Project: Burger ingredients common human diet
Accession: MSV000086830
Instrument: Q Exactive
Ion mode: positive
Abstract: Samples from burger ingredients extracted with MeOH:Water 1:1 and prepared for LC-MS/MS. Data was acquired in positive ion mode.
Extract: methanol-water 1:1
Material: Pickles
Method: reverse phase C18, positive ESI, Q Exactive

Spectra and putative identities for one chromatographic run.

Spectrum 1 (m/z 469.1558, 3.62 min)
strong (>30%): 91.0391 [C3H7O3+] 117.0547 [C5H9O3+] 89.0599 [C4H9O2+] 135.0652 [C5H11O4+] 63.0446 [C2H7O2+]
medium (5-30%): 163.0602 [C6H11O5+] 145.0498 [C6H9O4+]
weak (<5%): 70.0655 217.0712
Result: Ion formula probably C18H29O14+.

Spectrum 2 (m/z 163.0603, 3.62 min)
strong (>30%): 91.0391 [C3H7O3+ loss of C3H4O2] 63.0446 [C2H7O2+]
medium (5-30%): 139.9822 116.9663 85.0287 [C4H5O2+ loss of C2H6O3] 80.9452 79.0544 117.0698 145.0854 89.0597 [C4H9O2+ loss of C2H2O3] 121.1022
weak (<5%): 154.1057 62.0657
Result: Ion formula C6H11O5+; adduct and structure open.

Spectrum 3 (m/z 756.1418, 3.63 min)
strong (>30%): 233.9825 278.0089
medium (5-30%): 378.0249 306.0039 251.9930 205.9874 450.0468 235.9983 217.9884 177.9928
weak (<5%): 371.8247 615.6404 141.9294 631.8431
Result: Unknown.

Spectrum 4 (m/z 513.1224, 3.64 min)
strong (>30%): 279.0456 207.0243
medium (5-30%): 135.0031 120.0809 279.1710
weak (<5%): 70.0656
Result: No confident match or formula.

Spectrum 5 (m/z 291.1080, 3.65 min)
strong (>30%): 139.0391 [C7H7O3+] 147.0653 [C6H11O4+] 123.0441 [C7H7O2+]
medium (5-30%): 57.0341 [C3H5O+] 75.0444 [C3H7O2+] 147.0448 [C9H7O2+] 165.0549 [C9H9O3+] 129.0547 [C6H9O3+] 89.0598 [C4H9O2+] 291.1115 207.0656 [C11H11O4+ loss of CH8O4] 219.0864 [C9H15O6+ loss of C3H4O2]
weak (<5%): 161.0600 151.0392 101.0598 179.0708
Result: Ion formula probably C12H19O8+.

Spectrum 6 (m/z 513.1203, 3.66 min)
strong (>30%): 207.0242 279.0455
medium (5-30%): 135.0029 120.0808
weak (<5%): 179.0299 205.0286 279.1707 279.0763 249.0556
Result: No annotation.

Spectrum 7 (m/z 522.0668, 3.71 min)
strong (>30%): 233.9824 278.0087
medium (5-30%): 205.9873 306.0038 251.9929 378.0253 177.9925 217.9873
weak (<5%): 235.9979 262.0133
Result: No confident match or formula.

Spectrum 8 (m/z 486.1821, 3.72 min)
strong (>30%): 91.0391 [C3H7O3+] 117.0548 [C5H9O3+] 252.1084 [C9H18NO7+] 163.0604 [C6H11O5+] 135.0656 [C5H11O4+] 89.0601 [C4H9O2+] 189.0754 [C8H13O5+]
medium (5-30%): 63.0445 [C2H7O2+] 70.0655 72.0811 217.0709 [C9H13O6+] 86.0966 145.0505 [C6H9O4+] 191.0137 277.2370 177.1258 86.0607 60.0159
Result: Ion formula probably C18H32NO14+. Likely class: Carboxylic acids and derivatives.

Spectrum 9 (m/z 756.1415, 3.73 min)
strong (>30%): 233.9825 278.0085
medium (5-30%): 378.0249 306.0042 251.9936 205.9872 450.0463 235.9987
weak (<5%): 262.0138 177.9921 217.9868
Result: No confident match or formula.

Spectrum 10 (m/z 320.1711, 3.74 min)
strong (>30%): 136.0620 [C5H6N5+] 320.1721 [C15H22N5O3+ precursor]
medium (5-30%): 302.1605 [C15H20N5O2+ loss of H2O]
weak (<5%): 207.0242 86.0967 249.1850
Result: Likely formula C15H21N5O3 ([M+H]+, ion C15H22N5O3+).
Structure candidates for C15H21N5O3 [M+H]+, most likely first: O=C(O)CCCCCCCCC(=O)Nc1ncnc2nc[nH]c12 (in silico) 22% | other 78%

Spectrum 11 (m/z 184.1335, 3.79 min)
strong (>30%): 124.0759 [C7H10NO+ loss of C3H8O] 184.1333 [C10H18NO2+ precursor] 82.0653 [C5H8N+] 107.0857 [C8H11+ loss of C2H7NO2] 108.0809 [C7H10N+ loss of C3H8O2] 124.1122 [C8H14N+ loss of C2H4O2] 126.0916 [C7H12NO+ loss of C3H6O]
medium (5-30%): 81.0701 [C6H9+] 93.0700 [C7H9+ loss of C3H9NO2] 71.0494 [C4H7O+] 69.0703 [C5H9+] 98.0967 [C6H12N+ loss of C4H6O2] 84.0444 [C4H6NO+] 79.0545 [C6H7+] 166.1227 [C10H16NO+ loss of H2O] 106.0653 [C7H8N+ loss of C3H10O2] 95.0853 [C7H11+ loss of C3H7NO2] 109.0890 167.1310 121.1011
weak (<5%): 113.9636 97.0649 [C6H9O+ loss of C4H9NO]
Result: Ion formula C10H18NO2+; adduct and structure open.

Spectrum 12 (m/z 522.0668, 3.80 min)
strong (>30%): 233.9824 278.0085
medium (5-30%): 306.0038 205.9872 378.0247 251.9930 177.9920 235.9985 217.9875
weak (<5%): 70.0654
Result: No annotation.

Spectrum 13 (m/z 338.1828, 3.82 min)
strong (>30%): 136.0619 [C5H6N5+] 338.1827 [C15H24N5O4+ precursor]
medium (5-30%): 320.1718 [C15H22N5O3+ loss of H2O]
weak (<5%): 302.1631
Result: Likely formula C15H23N5O4 ([M+H]+, ion C15H24N5O4+).

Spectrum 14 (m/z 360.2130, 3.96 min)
strong (>30%): 158.1177 [C8H16NO2+] 342.2028 [C16H28N3O5+ loss of H2O] 70.0655 [C4H8N+] 296.1974 [C15H26N3O3+ loss of CH2O2 + H2O] 185.0922 [C8H13N2O3+]
medium (5-30%): 116.0707 [C5H10NO2+] 140.1075 [C8H14NO+] 299.1974 [C15H27N2O4+ loss of CH3NO2] 279.1705 [C15H23N2O3+ loss of CH7NO3] 86.0966 [C5H12N+] 209.1288 [C11H17N2O2+] 325.1766 [C16H25N2O5+ loss of H2O + NH3]
weak (<5%): 278.1859 [C15H24N3O2+ loss of CH6O4] 139.0871 [C7H11N2O+] 211.1448 [C11H19N2O2+] 72.0811 261.1595 235.1807 201.1239
Result: Likely formula C16H29N3O6 ([M+H]+, ion C16H30N3O6+). Likely class: Carboxylic acids and derivatives.

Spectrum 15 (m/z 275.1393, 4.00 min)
strong (>30%): 170.0966 [C12H12N+]
medium (5-30%): 202.0864 [C12H12NO2+ loss of C3H7NO] 275.1391 [C15H19N2O3+ precursor] 188.1071 [C12H14NO+ loss of C3H5NO2] 258.1128 [C15H16NO3+ loss of NH3] 160.0760 [C10H10NO+] 184.0759 [C12H10NO+ loss of C3H9NO2] 144.0810 [C10H10N+] 226.0866 [C14H12NO2+ loss of CH7NO] 145.0762 [C9H9N2+] 257.1295 [C15H17N2O2+ loss of H2O] 88.0396 [C3H6NO2+]
weak (<5%): 132.0806 [C9H10N+] 84.0448 [C4H6NO+] 130.0649 198.0915 231.1130 215.1181
Result: Likely formula C15H18N2O3 ([M+H]+, ion C15H19N2O3+).
Structure candidates for C15H18N2O3 [M+H]+, most likely first: COC(=O)C1Cc2c([nH]c3ccccc23)C(C(C)O)N1 (in silico) 12% | other 88%

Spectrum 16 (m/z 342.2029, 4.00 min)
strong (>30%): 158.1178 [C8H16NO2+] 342.2028 [C16H28N3O5+ precursor] 70.0655 [C4H8N+] 185.0921 [C8H13N2O3+] 301.0729 296.1971 [C15H26N3O3+ loss of CH2O2]
medium (5-30%): 140.1070 [C8H14NO+] 116.0706 [C5H10NO2+] 183.1497 [C10H19N2O+] 211.1441 [C11H19N2O2+] 299.1970 [C15H27N2O4+ loss of HNCO] 229.1544 [C11H21N2O3+] 279.1706 [C15H23N2O3+ loss of CH5NO2] 86.0965 [C5H12N+] 139.0867 [C7H11N2O+] 325.1766 [C16H25N2O5+ loss of NH3] 278.1871 [C15H24N3O2+ loss of CH2O2 + H2O]
weak (<5%): 95.0856 [C7H11+] 209.1284 [C11H17N2O2+] 261.1601 [C15H21N2O2+ loss of CH7NO3] 281.1852 [C15H25N2O3+ loss of CH3NO2] 184.1323
Result: Ion formula C16H28N3O5+; adduct and structure open. Likely class: Carboxylic acids and derivatives. May be an in-source fragment of 14.

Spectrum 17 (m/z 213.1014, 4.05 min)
strong (>30%): 195.0918 [C13H11N2+ loss of H2O] 213.1015 [C13H13N2O+ precursor] 185.0712 [C11H9N2O+ loss of C2H4]
weak (<5%): 177.0912
Result: Likely formula C13H12N2O ([M+H]+, ion C13H13N2O+).
Structure candidates for C13H12N2O [M+H]+, most likely first: Cordysinin C, CC(O)c1nccc2c1[nH]c1ccccc12 28% | 1-(9H-pyrido[3,4-b]indol-3-yl)ethanol, CC(O)c1cc2c(cn1)[nH]c1ccccc12 6% | 2-(9H-beta-Carbolin-1-yl)ethanol, OCCc1nccc2c1[nH]c1ccccc12 5% | other 61%

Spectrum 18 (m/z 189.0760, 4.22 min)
strong (>30%): 117.0547 [C5H9O3+ loss of C3H4O2] 189.0759 [C8H13O5+ precursor] 73.0288 [C3H5O2+]
Result: Formula only (level 4): ion C8H13O5+; adduct uncertain.

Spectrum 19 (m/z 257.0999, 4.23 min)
strong (>30%): 257.0999 [C10H18NaO6+ precursor] 145.0861 [C7H13O3+]
medium (5-30%): 113.0210 [C3H6NaO3+] 73.0652 [C4H9O+] 167.0681 [C7H12NaO3+ loss of C3H6O3] 213.0734 [C8H14NaO5+ loss of C2H4O] 185.0423 [C6H10NaO5+ loss of C4H8O]
weak (<5%): 102.0913 193.1377 95.0492 [C6H7O+] 123.0418 [C5H8NaO2+]
Result: Likely formula C10H18O6 ([M+Na]+, ion C10H18NaO6+). Likely class: Carboxylic acids and derivatives.

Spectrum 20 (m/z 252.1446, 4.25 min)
strong (>30%): 217.1074 [C10H17O5+ loss of H2O + NH3] 145.0861 [C7H13O3+]
medium (5-30%): 73.0652 [C4H9O+] 89.0599 [C4H9O2+] 91.0391 [C3H7O3+] 211.1444
weak (<5%): 63.0446 86.0966
Result: Ion formula C10H22NO6+; adduct and structure open.

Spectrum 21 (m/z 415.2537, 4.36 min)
strong (>30%): 89.0599 [C4H9O2+] 133.0861
medium (5-30%): 177.1124 [C8H17O4+] 86.0966 87.0442 [C4H7O2+]
weak (<5%): 70.0658
Result: Level 3: C18H38O10 | [M+H]+ | Nonaethylene glycol or isomer | OCCOCCOCCOCCOCCOCCOCCOCCOCCO

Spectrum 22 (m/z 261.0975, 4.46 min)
strong (>30%): 261.0972 [C11H17O7+ precursor] 189.0759 [C8H13O5+ loss of C3H4O2] 117.0547 [C5H9O3+]
medium (5-30%): 73.0288 [C3H5O2+] 89.0599 [C4H9O2+] 115.0389 [C5H7O3+] 127.0758 [C7H11O2+] 99.0440 [C5H7O2+] 101.0600 [C5H9O2+] 194.9412
weak (<5%): 145.0493 [C6H9O4+] 171.0655 [C8H11O4+ loss of C3H6O3] 74.0966 100.0521 129.0542 188.0704 206.9969
Result: Likely formula C11H16O7 ([M+H]+, ion C11H17O7+).
Structure candidates for C11H16O7 [M+H]+, most likely first: CC1OC(=O)C(C)OC(=O)C(C)OC(=O)C(C)O1 (in silico) 19% | other 81%

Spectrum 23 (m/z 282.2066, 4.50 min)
strong (>30%): 282.2066 [C16H28NO3+ precursor]
medium (5-30%): 224.1649 [C13H22NO2+ loss of C3H6O] 182.1180 [C10H16NO2+] 236.2012 [C15H26NO+ loss of CH2O2]
weak (<5%): 136.1124 [C9H14N+] 178.1595 [C12H20N+] 86.0966 [C5H12N+] 240.1949 259.0240 93.0695
Result: C16H28NO3+ fits the precursor and fragments; [M+H]+ of C16H27NO3. Structure not assigned.

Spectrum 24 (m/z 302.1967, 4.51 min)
strong (>30%): 256.1911 [C14H26NO3+ loss of CH2O2] 238.1805 [C14H24NO2+ loss of CH2O2 + H2O]
medium (5-30%): 302.1968 [C15H28NO5+ precursor]
weak (<5%): 72.0811
Result: Likely formula C15H27NO5 ([M+H]+, ion C15H28NO5+).

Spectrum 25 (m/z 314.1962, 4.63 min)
strong (>30%): 128.0707 [C6H10NO2+]
medium (5-30%): 100.0758 [C5H10NO+] 314.1966 [C16H28NO5+ precursor]
Result: Ion formula C16H28NO5+; adduct and structure open.
